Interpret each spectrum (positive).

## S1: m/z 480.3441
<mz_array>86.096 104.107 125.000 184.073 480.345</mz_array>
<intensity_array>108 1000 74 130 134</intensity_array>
<label>"C5H12N+" "C5H14NO+" "C2H6O4P+" "C5H15NO4P+" "precursor"</label>
Identity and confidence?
Composition C24H51NO6P+; not identified further. Class: Glycerophospholipids. Elutes at 4.3 min.

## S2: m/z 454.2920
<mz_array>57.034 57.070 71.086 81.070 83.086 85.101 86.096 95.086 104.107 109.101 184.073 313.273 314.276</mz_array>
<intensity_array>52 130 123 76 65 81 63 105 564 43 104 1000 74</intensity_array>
<label>"C3H5O+" "C4H9+" "C5H11+" "C6H9+" "C6H11+" "C6H13+" "C5H12N+" "C7H11+" "C5H14NO+" "C8H13+" "C5H15NO4P+" "C19H37O3+" ""</label>
Which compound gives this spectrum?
Composition C21H45NO7P+; not identified further. Class: Glycerophospholipids. Elutes at 4.2 min.

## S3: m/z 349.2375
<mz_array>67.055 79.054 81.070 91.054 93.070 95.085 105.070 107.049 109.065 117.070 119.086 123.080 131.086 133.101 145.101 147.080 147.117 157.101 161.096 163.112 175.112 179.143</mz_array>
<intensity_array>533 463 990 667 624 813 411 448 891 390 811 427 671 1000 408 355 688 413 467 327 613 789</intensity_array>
<label>"C5H7+" "C6H7+" "C6H9+" "C7H7+" "C7H9+" "C7H11+" "C8H9+" "C7H7O+" "C7H9O+" "C9H9+" "C9H11+" "C8H11O+" "C10H11+" "C10H13+" "C11H13+" "C10H11O+" "C11H15+" "C12H13+" "C11H13O+" "C11H15O+" "C12H15O+" "C12H19O+"</label>
Identity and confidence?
Composition C21H33O4+; not identified further. Elutes at 4.4 min.

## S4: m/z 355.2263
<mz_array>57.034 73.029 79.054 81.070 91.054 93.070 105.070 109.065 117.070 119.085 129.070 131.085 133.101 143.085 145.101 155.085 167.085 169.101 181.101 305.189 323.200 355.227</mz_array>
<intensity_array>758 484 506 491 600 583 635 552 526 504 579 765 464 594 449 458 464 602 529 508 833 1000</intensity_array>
<label>"C3H5O+" "C3H5O2+" "C6H7+" "C6H9+" "C7H7+" "C7H9+" "C8H9+" "C7H9O+" "C9H9+" "C9H11+" "C10H9+" "C10H11+" "C10H13+" "C11H11+" "C11H13+" "C12H11+" "C13H11+" "C13H13+" "C14H13+" "C22H25O+" "C22H27O2+" "precursor"</label>
Best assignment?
Composition C23H31O3+; not identified further. Elutes at 4.3 min.

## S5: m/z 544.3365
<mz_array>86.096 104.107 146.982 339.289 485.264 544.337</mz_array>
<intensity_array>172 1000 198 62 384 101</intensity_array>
<label>"C5H12N+" "C5H14NO+" "C2H5NaO4P+" "C21H39O3+" "C23H43NaO7P+" "precursor"</label>
Which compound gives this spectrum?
[M+Na]+ of LPC 18:1, C26H52NO7P; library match, given at the level the spectrum supports. Elutes at 4.4 min.

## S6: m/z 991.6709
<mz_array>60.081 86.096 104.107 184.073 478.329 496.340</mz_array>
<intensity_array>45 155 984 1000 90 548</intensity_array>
<label>"C3H10N+" "C5H12N+" "C5H14NO+" "C5H15NO4P+" "C24H49NO6P+" "C24H51NO7P+"</label>
What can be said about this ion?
Composition C48H101N2O14P2+; not identified further. Class: Glycerophospholipids. Elutes at 4.3 min.

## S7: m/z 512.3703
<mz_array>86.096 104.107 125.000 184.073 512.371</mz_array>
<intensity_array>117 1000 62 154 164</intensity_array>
<label>"C5H12N+" "C5H14NO+" "C2H6O4P+" "C5H15NO4P+" "precursor"</label>
Annotation?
Composition C25H55NO7P+; not identified further. Class: Glycerophospholipids. Elutes at 4.2 min.

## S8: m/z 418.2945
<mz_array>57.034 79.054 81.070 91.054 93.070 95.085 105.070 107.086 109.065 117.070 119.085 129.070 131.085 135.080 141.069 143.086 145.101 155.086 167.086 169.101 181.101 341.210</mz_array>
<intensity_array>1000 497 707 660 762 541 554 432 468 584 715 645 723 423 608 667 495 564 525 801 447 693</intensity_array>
<label>"C3H5O+" "C6H7+" "C6H9+" "C7H7+" "C7H9+" "C7H11+" "C8H9+" "C8H11+" "C7H9O+" "C9H9+" "C9H11+" "C10H9+" "C10H11+" "C9H11O+" "C11H9+" "C11H11+" "C11H13+" "C12H11+" "C13H11+" "C13H13+" "C14H13+" "C22H29O3+"</label>
Best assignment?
Composition C25H40NO4+; not identified further. Elutes at 4.3 min.

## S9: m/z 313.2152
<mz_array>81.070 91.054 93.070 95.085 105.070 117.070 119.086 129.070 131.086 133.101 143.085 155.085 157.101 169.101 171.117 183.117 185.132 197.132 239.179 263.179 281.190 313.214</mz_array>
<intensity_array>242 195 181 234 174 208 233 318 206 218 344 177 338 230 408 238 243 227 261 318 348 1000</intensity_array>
<label>"C6H9+" "C7H7+" "C7H9+" "C7H11+" "C8H9+" "C9H9+" "C9H11+" "C10H9+" "C10H11+" "C10H13+" "C11H11+" "C12H11+" "C12H13+" "C13H13+" "C13H15+" "C14H15+" "C14H17+" "C15H17+" "C18H23+" "C20H23+" "C20H25O+" "precursor"</label>
What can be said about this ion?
Composition C21H29O2+; not identified further. Elutes at 4.4 min.

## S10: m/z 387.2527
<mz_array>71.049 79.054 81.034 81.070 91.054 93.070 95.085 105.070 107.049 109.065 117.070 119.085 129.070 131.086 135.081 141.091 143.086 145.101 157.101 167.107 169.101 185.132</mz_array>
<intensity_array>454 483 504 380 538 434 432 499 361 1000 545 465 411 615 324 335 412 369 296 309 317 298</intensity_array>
<label>"C4H7O+" "C6H7+" "C5H5O+" "C6H9+" "C7H7+" "C7H9+" "C7H11+" "C8H9+" "C7H7O+" "C7H9O+" "C9H9+" "C9H11+" "C10H9+" "C10H11+" "C9H11O+" "C8H13O2+" "C11H11+" "C11H13+" "C12H13+" "C10H15O2+" "C13H13+" "C14H17+"</label>
Which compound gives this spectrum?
Composition C24H35O4+; not identified further. Elutes at 4.2 min.

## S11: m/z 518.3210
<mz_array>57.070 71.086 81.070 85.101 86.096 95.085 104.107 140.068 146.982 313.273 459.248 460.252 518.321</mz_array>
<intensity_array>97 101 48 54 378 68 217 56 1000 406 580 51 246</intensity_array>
<label>"C4H9+" "C5H11+" "C6H9+" "C6H13+" "C5H12N+" "C7H11+" "C5H14NO+" "" "C2H5NaO4P+" "C19H37O3+" "C21H41NaO7P+" "" "precursor"</label>
What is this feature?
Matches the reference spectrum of LPC 16:0: C24H50NO7P, ion [M+Na]+. Elutes at 4.2 min.

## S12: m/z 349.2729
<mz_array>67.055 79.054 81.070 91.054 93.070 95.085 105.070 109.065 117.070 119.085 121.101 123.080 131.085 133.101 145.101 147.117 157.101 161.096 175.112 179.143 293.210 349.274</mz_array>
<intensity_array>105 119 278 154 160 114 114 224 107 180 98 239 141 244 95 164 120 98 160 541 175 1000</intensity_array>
<label>"C5H7+" "C6H7+" "C6H9+" "C7H7+" "C7H9+" "C7H11+" "C8H9+" "C7H9O+" "C9H9+" "C9H11+" "C9H13+" "C8H11O+" "C10H11+" "C10H13+" "C11H13+" "C11H15+" "C12H13+" "C11H13O+" "C12H15O+" "C12H19O+" "C18H29O3+" "precursor"</label>
What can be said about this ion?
Ion C22H37O3+, likely [M+H]+ of C22H36O3; structure open. Elutes at 4.4 min.
Structure candidates for C22H36O3 [M+H]+, most likely first: 0.44 12,15-Epoxy-13,14-dimethyleicosa-10,12,14-trienoic acid, CCCCCc1oc(C=CCCCCCCCCC(=O)O)c(C)c1C; 0.05 CCCCCC(O)C=CC1CC2CC(C2)C1CC=CCCCC(=O)O; 0.51 none of these

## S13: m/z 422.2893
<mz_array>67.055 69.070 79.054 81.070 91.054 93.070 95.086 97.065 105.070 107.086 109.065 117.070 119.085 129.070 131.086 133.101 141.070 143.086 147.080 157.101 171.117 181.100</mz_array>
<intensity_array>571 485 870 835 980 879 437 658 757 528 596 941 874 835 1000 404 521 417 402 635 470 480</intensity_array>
<label>"C5H7+" "C5H9+" "C6H7+" "C6H9+" "C7H7+" "C7H9+" "C7H11+" "C6H9O+" "C8H9+" "C8H11+" "C7H9O+" "C9H9+" "C9H11+" "C10H9+" "C10H11+" "C10H13+" "C11H9+" "C11H11+" "C10H11O+" "C12H13+" "C13H15+" "C14H13+"</label>
Which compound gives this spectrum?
Composition C24H40NO5+; not identified further. Elutes at 4.4 min.

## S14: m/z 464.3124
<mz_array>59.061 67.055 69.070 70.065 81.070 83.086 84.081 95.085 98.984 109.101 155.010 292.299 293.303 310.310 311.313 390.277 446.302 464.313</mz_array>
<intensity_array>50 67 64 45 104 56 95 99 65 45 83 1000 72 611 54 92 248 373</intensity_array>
<label>"" "C5H7+" "C5H9+" "C4H8N+" "C6H9+" "C6H11+" "C5H10N+" "C7H11+" "H4O4P+" "C8H13+" "C3H8O5P+" "C20H38N+" "" "C20H40NO+" "" "C20H41NO4P+" "C23H45NO5P+" "precursor"</label>
What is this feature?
Ion C23H47NO6P+, likely [M+H]+ of C23H46NO6P; structure open. Class: Glycerophospholipids. Elutes at 4.5 min.
Structure candidates for C23H46NO6P [M+H]+, most likely first: 0.13 CCCCCC=CCC=CCCCCCCCCNCCOP(=O)(O)OCC(O)CO (in silico); 0.87 none of these

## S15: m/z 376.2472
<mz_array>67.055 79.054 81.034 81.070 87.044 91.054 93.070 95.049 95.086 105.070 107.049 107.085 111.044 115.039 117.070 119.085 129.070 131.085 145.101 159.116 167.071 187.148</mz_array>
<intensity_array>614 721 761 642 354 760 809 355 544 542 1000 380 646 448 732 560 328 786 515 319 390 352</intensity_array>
<label>"C5H7+" "C6H7+" "C5H5O+" "C6H9+" "C4H7O2+" "C7H7+" "C7H9+" "C6H7O+" "C7H11+" "C8H9+" "C7H7O+" "C8H11+" "C6H7O2+" "C5H7O3+" "C9H9+" "C9H11+" "C10H9+" "C10H11+" "C11H13+" "C12H15+" "C9H11O3+" "C14H19+"</label>
Which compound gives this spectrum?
Composition C22H34NO4+; not identified further. Elutes at 4.4 min.

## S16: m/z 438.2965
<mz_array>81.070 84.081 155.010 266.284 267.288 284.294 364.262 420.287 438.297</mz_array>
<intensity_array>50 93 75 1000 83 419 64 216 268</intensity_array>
<label>"C6H9+" "C5H10N+" "C3H8O5P+" "C18H36N+" "" "C18H38NO+" "C18H39NO4P+" "C21H43NO5P+" "precursor"</label>
Which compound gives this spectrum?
C21H44NO6P, [M+H]+: LPE O-16:1 or an isomer (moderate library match). (ether lysophosphatidylethanolamine). Elutes at 4.4 min.

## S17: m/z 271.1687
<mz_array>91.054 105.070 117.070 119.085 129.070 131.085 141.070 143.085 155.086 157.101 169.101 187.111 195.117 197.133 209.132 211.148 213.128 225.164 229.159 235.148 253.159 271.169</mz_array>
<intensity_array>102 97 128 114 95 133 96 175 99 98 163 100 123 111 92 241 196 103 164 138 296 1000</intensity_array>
<label>"C7H7+" "C8H9+" "C9H9+" "C9H11+" "C10H9+" "C10H11+" "C11H9+" "C11H11+" "C12H11+" "C12H13+" "C13H13+" "C13H15O+" "C15H15+" "C15H17+" "C16H17+" "C16H19+" "C15H17O+" "C17H21+" "C16H21O+" "C18H19+" "C18H21O+" "precursor"</label>
Which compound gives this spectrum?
Composition C18H23O2+; not identified further. Elutes at 4.5 min.

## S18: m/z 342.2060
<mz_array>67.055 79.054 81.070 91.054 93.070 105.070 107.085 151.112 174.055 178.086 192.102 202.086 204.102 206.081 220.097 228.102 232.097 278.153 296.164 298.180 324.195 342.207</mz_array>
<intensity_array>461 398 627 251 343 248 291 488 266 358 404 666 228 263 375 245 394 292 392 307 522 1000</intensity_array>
<label>"C5H7+" "C6H7+" "C6H9+" "C7H7+" "C7H9+" "C8H9+" "C8H11+" "C10H15O+" "C10H8NO2+" "C10H12NO2+" "C11H14NO2+" "C12H12NO2+" "C12H14NO2+" "C11H12NO3+" "C12H14NO3+" "C14H14NO2+" "C13H14NO3+" "C19H20NO+" "C19H22NO2+" "C19H24NO2+" "C21H26NO2+" "precursor"</label>
Identity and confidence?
Composition C21H28NO3+; not identified further. Elutes at 4.4 min.

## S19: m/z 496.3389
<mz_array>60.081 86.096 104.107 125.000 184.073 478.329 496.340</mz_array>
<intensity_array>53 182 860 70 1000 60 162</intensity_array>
<label>"C3H10N+" "C5H12N+" "C5H14NO+" "C2H6O4P+" "C5H15NO4P+" "C24H49NO6P+" "precursor"</label>
Identity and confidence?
LPC 16:0, C24H50NO7P, [M+H]+; lysophosphatidylcholine by its class-specific fragments. Branching and the place of the chain on the backbone are not determined. Elutes at 4.4 min.

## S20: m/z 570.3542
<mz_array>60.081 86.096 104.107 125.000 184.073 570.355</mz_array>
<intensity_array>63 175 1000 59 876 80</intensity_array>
<label>"C3H10N+" "C5H12N+" "C5H14NO+" "C2H6O4P+" "C5H15NO4P+" "precursor"</label>
What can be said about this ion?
Level 3: LPC 22:5 | C30H52NO7P | [M+H]+. Double-bond position and branching are not determined. Elutes at 4.3 min.

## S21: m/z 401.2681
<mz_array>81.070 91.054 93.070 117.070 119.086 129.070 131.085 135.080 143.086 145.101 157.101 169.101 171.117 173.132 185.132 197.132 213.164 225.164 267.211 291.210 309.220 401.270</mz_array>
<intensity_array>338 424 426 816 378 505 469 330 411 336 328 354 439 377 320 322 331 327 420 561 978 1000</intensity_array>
<label>"C6H9+" "C7H7+" "C7H9+" "C9H9+" "C9H11+" "C10H9+" "C10H11+" "C9H11O+" "C11H11+" "C11H13+" "C12H13+" "C13H13+" "C13H15+" "C13H17+" "C14H17+" "C15H17+" "C16H21+" "C17H21+" "C20H27+" "C22H27+" "C22H29O+" "precursor"</label>
What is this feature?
Composition C25H37O4+; not identified further. Elutes at 4.3 min.

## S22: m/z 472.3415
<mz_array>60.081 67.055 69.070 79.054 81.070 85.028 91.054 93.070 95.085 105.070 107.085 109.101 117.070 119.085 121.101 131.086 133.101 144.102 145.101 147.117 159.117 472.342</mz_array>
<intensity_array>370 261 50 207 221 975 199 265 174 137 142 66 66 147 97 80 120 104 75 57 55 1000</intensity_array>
<label>"C3H10N+" "C5H7+" "C5H9+" "C6H7+" "C6H9+" "C4H5O2+" "C7H7+" "C7H9+" "C7H11+" "C8H9+" "C8H11+" "C8H13+" "C9H9+" "C9H11+" "C9H13+" "C10H11+" "C10H13+" "C7H14NO2+" "C11H13+" "C11H15+" "C12H15+" "precursor"</label>
Identity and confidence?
Composition C29H46NO4+; not identified further. Class: Fatty Acyls. Elutes at 4.4 min.

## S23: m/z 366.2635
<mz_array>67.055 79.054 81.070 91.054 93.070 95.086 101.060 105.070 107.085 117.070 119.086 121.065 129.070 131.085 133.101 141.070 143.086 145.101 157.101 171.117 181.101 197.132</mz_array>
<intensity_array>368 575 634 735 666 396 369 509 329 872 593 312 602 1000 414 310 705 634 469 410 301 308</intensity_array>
<label>"C5H7+" "C6H7+" "C6H9+" "C7H7+" "C7H9+" "C7H11+" "C5H9O2+" "C8H9+" "C8H11+" "C9H9+" "C9H11+" "C8H9O+" "C10H9+" "C10H11+" "C10H13+" "C11H9+" "C11H11+" "C11H13+" "C12H13+" "C13H15+" "C14H13+" "C15H17+"</label>
Which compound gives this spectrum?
Ion C21H36NO4+, likely [M+NH4]+ of C21H32O4; structure open. Elutes at 4.3 min.

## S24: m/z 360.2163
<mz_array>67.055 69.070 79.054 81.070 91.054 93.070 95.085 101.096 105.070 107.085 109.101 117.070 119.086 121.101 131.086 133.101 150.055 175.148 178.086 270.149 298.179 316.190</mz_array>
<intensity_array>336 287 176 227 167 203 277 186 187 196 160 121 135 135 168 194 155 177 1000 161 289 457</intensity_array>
<label>"C5H7+" "C5H9+" "C6H7+" "C6H9+" "C7H7+" "C7H9+" "C7H11+" "C6H13O+" "C8H9+" "C8H11+" "C8H13+" "C9H9+" "C9H11+" "C9H13+" "C10H11+" "C10H13+" "C8H8NO2+" "C13H19+" "C10H12NO2+" "C17H20NO2+" "C19H24NO2+" "C19H26NO3+"</label>
Annotation?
Composition C21H30NO4+; not identified further. Elutes at 4.3 min.

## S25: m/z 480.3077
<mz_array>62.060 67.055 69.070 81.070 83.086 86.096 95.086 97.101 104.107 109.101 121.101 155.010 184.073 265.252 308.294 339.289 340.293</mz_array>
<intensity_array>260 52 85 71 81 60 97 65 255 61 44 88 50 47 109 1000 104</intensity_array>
<label>"C2H8NO+" "C5H7+" "C5H9+" "C6H9+" "C6H11+" "" "C7H11+" "C7H13+" "" "C8H13+" "C9H13+" "C3H8O5P+" "" "C18H33O+" "C20H38NO+" "C21H39O3+" ""</label>
Annotation?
Level 3: LPE 18:1 | C23H46NO7P | [M+H]+. Double-bond position and branching are not determined. Elutes at 4.4 min.

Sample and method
Source given for the study: environmental samples
Instrument: Q Exactive
Study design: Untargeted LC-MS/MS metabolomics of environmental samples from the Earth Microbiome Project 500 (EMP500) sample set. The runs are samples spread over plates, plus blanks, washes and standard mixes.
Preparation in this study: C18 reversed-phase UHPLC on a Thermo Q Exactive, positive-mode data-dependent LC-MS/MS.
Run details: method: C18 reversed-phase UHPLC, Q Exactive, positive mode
Dataset: EMP 500 Metabolomics
Keywords: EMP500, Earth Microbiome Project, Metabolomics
